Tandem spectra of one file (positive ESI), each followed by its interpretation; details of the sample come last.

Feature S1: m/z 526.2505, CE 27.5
69.0344 : 4 (C4H5O+)
85.0291 : 41 (C4H5O2+)
91.0397 : 3
91.0549 : 4
93.0705 : 100 (C7H9+)
97.0289 : 10 (C5H5O2+)
109.0288 : 4
121.1014 : 52 (C9H13+)
127.0393 : 12 (C6H7O3+)
145.0495 : 17 (C6H9O4+)
149.0963 : 36 (C10H13O+)
161.0597 : 7 (C10H9O2+)
163.0600 : 7 (C6H11O5+)
167.0704 : 3
167.1067 : 44 (C10H15O2+)
203.0704 : 5 (C12H11O3+)
221.0812 : 3
325.1131 : 10 (C12H21O10+)
Annotation: Ion C22H40NO13+, likely [M+NH4]+ of C22H36O13; structure open.

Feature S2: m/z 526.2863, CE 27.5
69.0707 : 6 (C5H9+)
81.0706 : 11 (C6H9+)
83.0862 : 13 (C6H11+)
85.0290 : 16 (C4H5O2+)
95.0860 : 16 (C7H11+)
97.1017 : 15 (C7H13+)
109.0287 : 6 (C6H5O2+)
109.1016 : 15 (C8H13+)
119.0858 : 14 (C9H11+)
123.1170 : 12 (C9H15+)
127.0393 : 21 (C6H7O3+)
133.1011 : 15 (C10H13+)
165.1633 : 10 (C12H21+)
189.1637 : 40 (C14H21+)
207.1746 : 12 (C14H23O+)
225.1846 : 10 (C14H25O2+)
243.1949 : 20 (C14H27O3+)
261.2061 : 100 (C14H29O4+)
Annotation: Ion C23H44NO12+, likely [M+NH4]+ of C23H40O12; structure open.

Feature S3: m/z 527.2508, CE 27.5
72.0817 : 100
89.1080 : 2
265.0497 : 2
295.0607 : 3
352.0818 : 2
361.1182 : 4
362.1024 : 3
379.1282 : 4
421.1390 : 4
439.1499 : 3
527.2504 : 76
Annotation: Not annotated.

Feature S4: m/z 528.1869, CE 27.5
70.0657 : 5 (C4H8N+)
72.0814 : 4
107.0497 : 7 (C7H7O+)
110.0600 : 4
137.0599 : 27 (C8H9O2+)
138.0549 : 7 (C7H8NO2+)
163.0388 : 3
163.0755 : 8 (C10H11O2+)
181.0496 : 29 (C9H9O4+)
207.0650 : 3
255.0649 : 6 (C15H11O4+)
313.1071 : 24 (C18H17O5+)
331.1182 : 14 (C18H19O6+)
337.1082 : 6 (C20H17O5+)
348.1230 : 27 (C21H18NO4+)
349.1068 : 100 (C21H17O5+)
366.1339 : 32 (C21H20NO5+)
528.1854 : 78 (C27H30NO10+ (precursor))
Annotation: Tentative composition C27H30NO10+.

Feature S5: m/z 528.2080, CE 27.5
131.0492 : 10 (C9H7O+)
137.0598 : 100 (C8H9O2+)
163.0391 : 13 (C9H7O3+)
163.0754 : 27 (C10H11O2+)
177.0552 : 5 (C10H9O3+)
181.0495 : 97 (C9H9O4+)
207.0654 : 12 (C11H11O4+)
313.1070 : 82
331.1177 : 43 (C18H19O6+)
348.1227 : 7 (C21H18NO4+)
349.1064 : 17 (C21H17O5+)
366.1350 : 9 (C21H20NO5+)
Annotation: Ion C24H34NO12+, likely [M+NH4]+ of C24H30O12; structure open.

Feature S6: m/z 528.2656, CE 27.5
55.0188 : 17 (C3H3O+)
69.0344 : 22 (C4H5O+)
70.0660 : 14
72.0816 : 3
85.0292 : 51 (C4H5O2+)
87.0084 : 38 (C3H3O3+)
87.0448 : 8 (C4H7O2+)
97.0290 : 89 (C5H5O2+)
105.0191 : 18 (C3H5O4+)
115.0393 : 100 (C5H7O3+)
127.0393 : 9 (C6H7O3+)
163.0395 : 4 (C9H7O3+)
183.0290 : 3
186.0917 : 5 (C12H12NO+)
201.0395 : 37 (C8H9O6+)
219.0500 : 89 (C8H11O7+)
241.0705 : 4
282.2428 : 3
Annotation: Ion C22H42NO13+, likely [M+NH4]+ of C22H38O13; structure open.

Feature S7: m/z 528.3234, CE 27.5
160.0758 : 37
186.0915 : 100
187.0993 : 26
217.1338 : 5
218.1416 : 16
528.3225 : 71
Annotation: Unassigned.

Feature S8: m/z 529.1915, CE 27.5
69.0343 : 11 (C4H5O+)
85.0291 : 14 (C4H5O2+)
97.0289 : 9 (C5H5O2+)
109.0291 : 9 (C6H5O2+)
127.0392 : 9 (C6H7O3+)
135.0806 : 100 (C9H11O+)
159.1170 : 10 (C12H15+)
171.1169 : 7 (C13H15+)
173.0960 : 16 (C12H13O+)
187.1119 : 52 (C13H15O+)
199.1120 : 9 (C14H15O+)
203.1066 : 18 (C13H15O2+)
215.1068 : 34 (C14H15O2+)
217.1220 : 12 (C14H17O2+)
227.1068 : 9 (C15H15O2+)
233.1173 : 54 (C14H17O3+)
245.1172 : 24 (C15H17O3+)
263.1277 : 75 (C15H19O4+)
Annotation: Composition C24H33O13+; not identified further. Class: Prenol lipids.

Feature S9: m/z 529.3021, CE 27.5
72.0815 : 11 (C4H10N+)
89.1079 : 10 (C4H13N2+)
145.0283 : 16 (C9H5O2+)
177.0546 : 100 (C10H9O3+)
248.1272 : 4
265.1544 : 48 (C14H21N2O3+)
Annotation: Composition C28H41N4O6+; not identified further. Class: Cinnamic acids and derivatives.
Ranked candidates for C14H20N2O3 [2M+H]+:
  Feruloylputrescine, COc1cc(C=CC(=O)NCCCCN)ccc1O 30%
  not listed 70%

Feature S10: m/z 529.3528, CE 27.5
81.0705 : 23 (C6H9+)
93.0702 : 8 (C7H9+)
95.0859 : 7 (C7H11+)
105.0703 : 7 (C8H9+)
107.0861 : 15 (C8H11+)
121.1013 : 17 (C9H13+)
133.1010 : 7 (C10H13+)
145.1011 : 14 (C11H13+)
147.1168 : 37 (C11H15+)
157.1016 : 18 (C12H13+)
159.1167 : 29 (C12H15+)
161.1323 : 86 (C12H17+)
173.1326 : 7 (C13H17+)
253.1949 : 43 (C19H25+)
255.2108 : 100 (C19H27+)
269.1741 : 13
357.2422 : 8 (C23H33O3+)
359.2585 : 92 (C23H35O3+)
Annotation: Tentative composition C32H49O6+.

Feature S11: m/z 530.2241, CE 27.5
85.0291 : 2
137.0599 : 86 (C8H9O2+)
167.0704 : 100 (C9H11O3+)
271.0959 : 3
283.0972 : 2
303.1219 : 3
315.1229 : 10
333.1332 : 16 (C18H21O6+)
Annotation: Ion C24H36NO12+, likely [M+NH4]+ of C24H32O12; structure open.

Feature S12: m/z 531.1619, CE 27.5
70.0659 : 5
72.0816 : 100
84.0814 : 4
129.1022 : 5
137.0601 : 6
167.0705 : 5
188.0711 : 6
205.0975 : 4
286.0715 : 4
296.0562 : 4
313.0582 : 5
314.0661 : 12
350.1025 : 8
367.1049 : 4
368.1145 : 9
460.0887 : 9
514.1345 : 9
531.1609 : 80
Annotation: Unassigned.

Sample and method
Source given for the study: Selaginella moellendorffii
Instrument: Q Exactive
Project: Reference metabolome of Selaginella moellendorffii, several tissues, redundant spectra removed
